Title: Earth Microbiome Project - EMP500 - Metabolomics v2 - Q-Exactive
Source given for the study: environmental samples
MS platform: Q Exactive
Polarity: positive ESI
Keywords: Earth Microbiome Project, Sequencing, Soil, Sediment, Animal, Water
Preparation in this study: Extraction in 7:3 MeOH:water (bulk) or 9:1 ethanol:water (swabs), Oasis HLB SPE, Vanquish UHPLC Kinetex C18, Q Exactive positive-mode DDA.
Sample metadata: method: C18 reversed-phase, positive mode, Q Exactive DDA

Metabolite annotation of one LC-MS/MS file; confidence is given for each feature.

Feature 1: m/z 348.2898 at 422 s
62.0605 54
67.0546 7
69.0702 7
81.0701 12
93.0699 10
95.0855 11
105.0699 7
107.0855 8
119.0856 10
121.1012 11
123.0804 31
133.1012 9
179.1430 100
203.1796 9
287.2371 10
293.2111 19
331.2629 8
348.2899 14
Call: [M+H]+ of NAE 20:4, C22H37NO2 (rule-based lipid annotation).
Peak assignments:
- m/z 62.0605 C2H8NO+
- m/z 67.0546 C5H7+
- m/z 69.0702 C5H9+
- m/z 81.0701 C6H9+
- m/z 93.0699 C7H9+
- m/z 95.0855 C7H11+
- m/z 105.0699 C8H9+
- m/z 107.0855 C8H11+
- m/z 119.0856 C9H11+
- m/z 121.1012 C9H13+
- m/z 123.0804 C8H11O+
- m/z 133.1012 C10H13+
- m/z 179.1430 C12H19O+ loss of C10H19NO
- m/z 203.1796 C15H23+ loss of C7H15NO2
- m/z 287.2371 C20H31O+ loss of C2H7NO
- m/z 331.2629 C22H35O2+ loss of NH3
- m/z 348.2899 C22H38NO2+ precursor

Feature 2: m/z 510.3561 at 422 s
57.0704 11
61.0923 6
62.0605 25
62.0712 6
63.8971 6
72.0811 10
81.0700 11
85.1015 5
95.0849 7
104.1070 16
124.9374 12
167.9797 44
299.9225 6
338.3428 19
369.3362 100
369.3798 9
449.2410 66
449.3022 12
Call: LPE 20:0, C25H52NO7P, [M+H]+; lysophosphatidylethanolamine by its class-specific fragments.
Peak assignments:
- m/z 57.0704 C4H9+
- m/z 62.0605 C2H8NO+
- m/z 72.0811 C4H10N+
- m/z 81.0700 C6H9+
- m/z 85.1015 C6H13+
- m/z 95.0849 C7H11+
- m/z 338.3428 C22H44NO+ loss of C3H9O6P
- m/z 369.3362 C23H45O3+ loss of C2H8NO4P
- m/z 449.3022 C23H46O6P+ loss of C2H7NO

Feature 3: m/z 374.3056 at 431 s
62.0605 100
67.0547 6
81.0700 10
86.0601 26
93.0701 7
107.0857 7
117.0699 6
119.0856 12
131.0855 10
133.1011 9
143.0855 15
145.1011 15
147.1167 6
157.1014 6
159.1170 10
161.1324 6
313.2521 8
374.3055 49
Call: Fragments are those of a N-acylethanolamine. Mass fits NAE 22:5, C24H39NO2, as [M+H]+. The chain is known only by its carbons and double bonds.
Peak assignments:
- m/z 62.0605 C2H8NO+
- m/z 67.0547 C5H7+
- m/z 81.0700 C6H9+
- m/z 86.0601 C4H8NO+
- m/z 93.0701 C7H9+
- m/z 107.0857 C8H11+
- m/z 117.0699 C9H9+
- m/z 119.0856 C9H11+
- m/z 131.0855 C10H11+
- m/z 133.1011 C10H13+
- m/z 143.0855 C11H11+
- m/z 145.1011 C11H13+
- m/z 147.1167 C11H15+
- m/z 157.1014 C12H13+
- m/z 159.1170 C12H15+
- m/z 161.1324 C12H17+
- m/z 313.2521 C22H33O+ loss of C2H7NO
- m/z 374.3055 C24H40NO2+ precursor

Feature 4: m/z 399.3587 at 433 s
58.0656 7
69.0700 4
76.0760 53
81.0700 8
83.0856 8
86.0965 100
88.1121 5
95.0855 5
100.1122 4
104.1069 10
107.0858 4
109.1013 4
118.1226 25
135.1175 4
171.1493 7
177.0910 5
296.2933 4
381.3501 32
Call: C23H47N2O3+; most likely C23H46N2O3 as [M+H]+. No structure assigned. Class: Carboxylic acids and derivatives.
Peak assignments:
- m/z 58.0656 C3H8N+
- m/z 69.0700 C5H9+
- m/z 76.0760 C3H10NO+
- m/z 81.0700 C6H9+
- m/z 83.0856 C6H11+
- m/z 86.0965 C5H12N+
- m/z 88.1121 C5H14N+
- m/z 95.0855 C7H11+
- m/z 100.1122 C6H14N+
- m/z 104.1069 C5H14NO+
- m/z 107.0858 C8H11+
- m/z 109.1013 C8H13+
- m/z 118.1226 C6H16NO+
- m/z 135.1175 C10H15+
- m/z 171.1493 C9H19N2O+
- m/z 177.0910 C11H13O2+

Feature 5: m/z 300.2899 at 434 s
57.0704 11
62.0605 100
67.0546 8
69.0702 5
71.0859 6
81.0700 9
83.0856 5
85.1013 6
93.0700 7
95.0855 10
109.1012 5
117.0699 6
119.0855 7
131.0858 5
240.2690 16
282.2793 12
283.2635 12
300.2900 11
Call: NAE 16:0, C18H37NO2, [M+H]+; N-acylethanolamine by its class-specific fragments.
Peak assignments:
- m/z 57.0704 C4H9+
- m/z 62.0605 C2H8NO+
- m/z 67.0546 C5H7+
- m/z 69.0702 C5H9+
- m/z 71.0859 C5H11+
- m/z 81.0700 C6H9+
- m/z 83.0856 C6H11+
- m/z 85.1013 C6H13+
- m/z 93.0700 C7H9+
- m/z 95.0855 C7H11+
- m/z 109.1012 C8H13+ loss of C10H25NO2
- m/z 119.0855 C9H11+ loss of C9H27NO2
- m/z 240.2690 C16H34N+ loss of C2H4O2
- m/z 282.2793 C18H36NO+ loss of H2O
- m/z 283.2635 C18H35O2+ loss of NH3
- m/z 300.2900 C18H38NO2+ precursor

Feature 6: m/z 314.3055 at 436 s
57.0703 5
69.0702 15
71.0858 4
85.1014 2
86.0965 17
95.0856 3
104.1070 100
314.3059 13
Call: C19H40NO2+; most likely C19H39NO2 as [M+H]+. No structure assigned.
Peak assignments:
- m/z 57.0703 C4H9+
- m/z 69.0702 C5H9+
- m/z 86.0965 C5H12N+
- m/z 104.1070 C5H14NO+
- m/z 314.3059 C19H40NO2+ precursor
Ranked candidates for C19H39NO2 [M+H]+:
- N-[(2R)-1-hydroxy-3-methylbutan-2-yl]tetradecanamide, CCCCCCCCCCCCCC(=O)NC(CO)C(C)C, p=0.16
- other, p=0.84

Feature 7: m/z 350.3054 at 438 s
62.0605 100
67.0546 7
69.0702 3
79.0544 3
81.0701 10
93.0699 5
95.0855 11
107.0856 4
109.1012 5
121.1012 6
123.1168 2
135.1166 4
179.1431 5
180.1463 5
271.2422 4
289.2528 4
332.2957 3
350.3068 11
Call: [M+H]+ of NAE 20:3, C22H39NO2 (rule-based lipid annotation).
Peak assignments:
- m/z 62.0605 C2H8NO+
- m/z 67.0546 C5H7+
- m/z 81.0701 C6H9+
- m/z 93.0699 C7H9+
- m/z 95.0855 C7H11+
- m/z 107.0856 C8H11+
- m/z 109.1012 C8H13+
- m/z 121.1012 C9H13+
- m/z 179.1431 C12H19O+ loss of C10H21NO
- m/z 271.2422 C20H31+ loss of C2H9NO2
- m/z 289.2528 C20H33O+ loss of C2H7NO
- m/z 350.3068 C22H40NO2+ precursor

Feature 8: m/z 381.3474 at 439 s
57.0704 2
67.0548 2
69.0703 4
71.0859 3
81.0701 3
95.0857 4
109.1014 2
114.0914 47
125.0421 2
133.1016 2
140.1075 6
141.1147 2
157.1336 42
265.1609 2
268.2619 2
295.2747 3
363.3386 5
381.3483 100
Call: Tentative composition C23H45N2O2+.
Peak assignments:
- m/z 69.0703 C5H9+
- m/z 71.0859 C5H11+
- m/z 81.0701 C6H9+
- m/z 95.0857 C7H11+
- m/z 109.1014 C8H13+
- m/z 114.0914 C6H12NO+
- m/z 140.1075 C8H14NO+
- m/z 157.1336 C8H17N2O+
- m/z 295.2747 C18H35N2O+ loss of C5H10O
- m/z 381.3483 C23H45N2O2+ precursor

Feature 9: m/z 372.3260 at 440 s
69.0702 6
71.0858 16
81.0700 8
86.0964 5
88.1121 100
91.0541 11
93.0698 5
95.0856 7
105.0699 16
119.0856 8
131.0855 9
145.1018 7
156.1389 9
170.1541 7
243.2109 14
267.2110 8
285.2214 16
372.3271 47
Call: The ion is C25H42NO+. Class: Fatty Acyls.
Peak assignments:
- m/z 69.0702 C5H9+
- m/z 71.0858 C5H11+
- m/z 81.0700 C6H9+
- m/z 86.0964 C5H12N+
- m/z 88.1121 C5H14N+
- m/z 91.0541 C7H7+
- m/z 93.0698 C7H9+
- m/z 95.0856 C7H11+
- m/z 105.0699 C8H9+
- m/z 119.0856 C9H11+
- m/z 131.0855 C10H11+
- m/z 145.1018 C11H13+
- m/z 156.1389 C9H18NO+
- m/z 170.1541 C10H20NO+
- m/z 243.2109 C18H27+ loss of C7H15NO
- m/z 285.2214 C20H29O+ loss of C5H13N
- m/z 372.3271 C25H42NO+ precursor
Ranked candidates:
- amylamine-C20:5, CCC=CCC=CCC=CCC=CCC=CCCCC(=O)NCCCCC as [M+H]+, p=0.07
- CCCCCNC(=O)CCCC=CCC=CCC=CC=CC(O)CCCCC as [M+H-H2O]+ (in silico), p=0.06
- other, p=0.87

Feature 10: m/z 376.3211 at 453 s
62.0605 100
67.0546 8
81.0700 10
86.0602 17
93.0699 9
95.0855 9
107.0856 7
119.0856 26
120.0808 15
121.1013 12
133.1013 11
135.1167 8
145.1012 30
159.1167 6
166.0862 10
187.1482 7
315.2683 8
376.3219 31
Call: Level 3: NAE 22:4 | C24H41NO2 | [M+H]+. Double-bond position and branching are not determined.
Peak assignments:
- m/z 62.0605 C2H8NO+
- m/z 67.0546 C5H7+
- m/z 81.0700 C6H9+
- m/z 86.0602 C4H8NO+
- m/z 93.0699 C7H9+
- m/z 95.0855 C7H11+
- m/z 107.0856 C8H11+
- m/z 119.0856 C9H11+
- m/z 120.0808 C8H10N+
- m/z 121.1013 C9H13+
- m/z 133.1013 C10H13+
- m/z 135.1167 C10H15+
- m/z 145.1012 C11H13+
- m/z 159.1167 C12H15+
- m/z 166.0862 C9H12NO2+
- m/z 187.1482 C14H19+ loss of C10H23NO2
- m/z 315.2683 C22H35O+ loss of C2H7NO
- m/z 376.3219 C24H42NO2+ precursor

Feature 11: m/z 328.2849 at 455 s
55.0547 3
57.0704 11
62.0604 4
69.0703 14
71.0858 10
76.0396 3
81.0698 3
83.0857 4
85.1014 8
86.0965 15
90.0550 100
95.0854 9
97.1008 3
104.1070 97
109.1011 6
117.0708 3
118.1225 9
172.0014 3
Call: Level 3: C19H37NO3 | [M+H]+ | Ala-C16:0 or isomer | CCCCCCCCCCCCCCCC(=O)NC(C)C(=O)O The spectrum does not place double bonds or branches.
Peak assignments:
- m/z 55.0547 C4H7+
- m/z 57.0704 C4H9+
- m/z 69.0703 C5H9+
- m/z 71.0858 C5H11+
- m/z 81.0698 C6H9+
- m/z 83.0857 C6H11+
- m/z 85.1014 C6H13+
- m/z 90.0550 C3H8NO2+
- m/z 95.0854 C7H11+
- m/z 97.1008 C7H13+
- m/z 109.1011 C8H13+

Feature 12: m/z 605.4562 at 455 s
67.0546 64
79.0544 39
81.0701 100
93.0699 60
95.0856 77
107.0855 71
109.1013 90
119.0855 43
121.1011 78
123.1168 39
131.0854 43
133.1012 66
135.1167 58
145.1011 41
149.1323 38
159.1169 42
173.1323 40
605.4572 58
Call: Tentative composition C40H61O4+.
Peak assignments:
- m/z 67.0546 C5H7+
- m/z 79.0544 C6H7+
- m/z 81.0701 C6H9+
- m/z 93.0699 C7H9+
- m/z 95.0856 C7H11+
- m/z 107.0855 C8H11+
- m/z 109.1013 C8H13+
- m/z 119.0855 C9H11+
- m/z 121.1011 C9H13+
- m/z 123.1168 C9H15+
- m/z 131.0854 C10H11+
- m/z 133.1012 C10H13+
- m/z 135.1167 C10H15+
- m/z 145.1011 C11H13+
- m/z 149.1323 C11H17+
- m/z 159.1169 C12H15+
- m/z 173.1323 C13H17+
- m/z 605.4572 C40H61O4+ precursor

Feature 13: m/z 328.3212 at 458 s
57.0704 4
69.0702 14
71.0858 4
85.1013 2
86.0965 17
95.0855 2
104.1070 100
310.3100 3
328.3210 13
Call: Level 3: related to the [M+H]+ ion of Pentadecanoyl Ethanolamide, CCCCCCCCCCCCCCC(=O)NCCO, with +C3H6 (+42.0470 Da). Ion C20H42NO2+, neutral C20H41NO2. Most simply C3H6 more (longer chain), position undetermined. The link is tentative.
Peak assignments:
- m/z 57.0704 C4H9+
- m/z 69.0702 C5H9+
- m/z 71.0858 C5H11+
- m/z 85.1013 C6H13+
- m/z 95.0855 C7H11+
- m/z 104.1070 C5H14NO+
- m/z 310.3100 C20H40NO+ loss of H2O
- m/z 328.3210 C20H42NO2+ precursor

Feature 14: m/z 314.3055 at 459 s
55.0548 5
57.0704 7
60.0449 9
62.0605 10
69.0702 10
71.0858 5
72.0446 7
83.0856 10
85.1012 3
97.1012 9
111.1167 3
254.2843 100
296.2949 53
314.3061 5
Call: C19H40NO2+; most likely C19H39NO2 as [M+H]+. No structure assigned. Class: Carboxylic acids and derivatives.
Peak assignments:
- m/z 55.0548 C4H7+
- m/z 57.0704 C4H9+
- m/z 60.0449 C2H6NO+
- m/z 62.0605 C2H8NO+
- m/z 69.0702 C5H9+
- m/z 71.0858 C5H11+
- m/z 72.0446 C3H6NO+
- m/z 83.0856 C6H11+
- m/z 97.1012 C7H13+
- m/z 254.2843 C17H36N+ loss of C2H4O2
- m/z 296.2949 C19H38NO+ loss of H2O
- m/z 314.3061 C19H40NO2+ precursor
Ranked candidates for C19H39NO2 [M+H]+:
- CCCCCCCCCCCCCCC(O)C(C)NC(C)=O (in silico), p=0.10
- other, p=0.90

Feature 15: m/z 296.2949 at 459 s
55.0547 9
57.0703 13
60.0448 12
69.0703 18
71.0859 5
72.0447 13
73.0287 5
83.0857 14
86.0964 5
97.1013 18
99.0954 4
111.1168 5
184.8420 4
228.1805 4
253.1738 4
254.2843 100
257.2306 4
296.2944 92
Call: The ion is C19H38NO+.
Peak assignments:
- m/z 55.0547 C4H7+
- m/z 57.0703 C4H9+
- m/z 60.0448 C2H6NO+
- m/z 69.0703 C5H9+
- m/z 71.0859 C5H11+
- m/z 72.0447 C3H6NO+
- m/z 83.0857 C6H11+
- m/z 86.0964 C5H12N+
- m/z 97.1013 C7H13+ loss of C12H25NO
- m/z 111.1168 C8H15+ loss of C11H23NO
- m/z 254.2843 C17H36N+ loss of C2H2O
- m/z 296.2944 C19H38NO+ precursor

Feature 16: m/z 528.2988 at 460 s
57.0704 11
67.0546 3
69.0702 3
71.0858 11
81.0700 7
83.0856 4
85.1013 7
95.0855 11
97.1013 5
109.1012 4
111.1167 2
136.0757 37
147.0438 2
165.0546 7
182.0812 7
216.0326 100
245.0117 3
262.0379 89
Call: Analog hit: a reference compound | CCCCCCCCCCCCCCCCCC(=O)NC(Cc1ccc(O)cc1)C(=O)O | [M+H]+ | delta +79.9568 | +O3S. Ion C27H46NO7S+, neutral C27H45NO7S. Treat the relationship as a lead only.
Peak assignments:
- m/z 71.0858 C5H11+
- m/z 81.0700 C6H9+
- m/z 83.0856 C6H11+
- m/z 85.1013 C6H13+
- m/z 95.0855 C7H11+
- m/z 97.1013 C7H13+
- m/z 109.1012 C8H13+
- m/z 111.1167 C8H15+
- m/z 136.0757 C8H10NO+
- m/z 147.0438 C9H7O2+
- m/z 165.0546 C9H9O3+
- m/z 182.0812 C9H12NO3+
- m/z 216.0326 C8H10NO4S+
- m/z 245.0117 C9H9O6S+
- m/z 262.0379 C9H12NO6S+

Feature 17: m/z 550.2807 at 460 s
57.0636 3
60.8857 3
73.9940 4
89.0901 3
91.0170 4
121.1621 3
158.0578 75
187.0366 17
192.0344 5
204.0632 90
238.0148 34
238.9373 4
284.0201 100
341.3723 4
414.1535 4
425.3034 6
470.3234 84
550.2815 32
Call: C27H45NNaO7S+; most likely C27H45NO7S as [M+Na]+. No structure assigned. Class: Carboxylic acids and derivatives.
Peak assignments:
- m/z 158.0578 C8H9NNaO+
- m/z 187.0366 C9H8NaO3+
- m/z 204.0632 C9H11NNaO3+
- m/z 238.0148 C8H9NNaO4S+
- m/z 425.3034 C26H42NaO3+ loss of CH3NO4S
- m/z 470.3234 C27H45NNaO4+ loss of SO3
- m/z 550.2815 C27H45NNaO7S+ precursor
Ranked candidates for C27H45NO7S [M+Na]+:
- CCCCCCCCCCCCCCCCCC(=O)NC(Cc1ccc(OS(=O)(=O)O)cc1)C(=O)O (in silico), p=0.20
- other, p=0.80

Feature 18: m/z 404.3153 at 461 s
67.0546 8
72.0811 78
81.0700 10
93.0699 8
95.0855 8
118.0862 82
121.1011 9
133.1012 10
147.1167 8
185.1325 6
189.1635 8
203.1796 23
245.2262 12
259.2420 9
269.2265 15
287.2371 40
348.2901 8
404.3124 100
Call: Tentative: FA 20:4 amide of norvaline (C25H41NO3, [M+H]+). (N-acyl amide).
Peak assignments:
- m/z 67.0546 C5H7+
- m/z 72.0811 C4H10N+
- m/z 81.0700 C6H9+
- m/z 93.0699 C7H9+
- m/z 95.0855 C7H11+
- m/z 118.0862 C5H12NO2+
- m/z 121.1011 C9H13+
- m/z 133.1012 C10H13+
- m/z 147.1167 C11H15+
- m/z 185.1325 C14H17+
- m/z 189.1635 C14H21+
- m/z 203.1796 C15H23+
- m/z 245.2262 C18H29+ loss of C7H13NO3
- m/z 269.2265 C20H29+ loss of C5H13NO3
- m/z 287.2371 C20H31O+ loss of C5H11NO2
- m/z 404.3124 C25H42NO3+ precursor

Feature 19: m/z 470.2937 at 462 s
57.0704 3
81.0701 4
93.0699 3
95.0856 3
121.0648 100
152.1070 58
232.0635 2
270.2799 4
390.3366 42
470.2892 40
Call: Formula only (level 4): ion C25H44NO5S+; adduct uncertain.
Peak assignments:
- m/z 121.0648 C8H9O+
- m/z 152.1070 C9H14NO+
- m/z 270.2799 C17H36NO+
- m/z 390.3366 C25H44NO2+ loss of SO3
- m/z 470.2892 C25H44NO5S+ precursor

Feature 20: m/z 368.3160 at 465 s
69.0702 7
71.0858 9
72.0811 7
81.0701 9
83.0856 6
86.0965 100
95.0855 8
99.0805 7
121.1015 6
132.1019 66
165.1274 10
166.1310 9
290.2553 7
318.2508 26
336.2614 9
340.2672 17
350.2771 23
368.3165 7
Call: Tentative: FA 16:1 amide of leucine (C22H41NO3, [M+H]+). Compound class: N-acyl amide.
Peak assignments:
- m/z 69.0702 C5H9+
- m/z 71.0858 C5H11+
- m/z 81.0701 C6H9+
- m/z 83.0856 C6H11+
- m/z 86.0965 C5H12N+
- m/z 95.0855 C7H11+
- m/z 99.0805 C6H11O+
- m/z 121.1015 C9H13+
- m/z 132.1019 C6H14NO2+
- m/z 165.1274 C11H17O+
- m/z 368.3165 C22H42NO3+ precursor
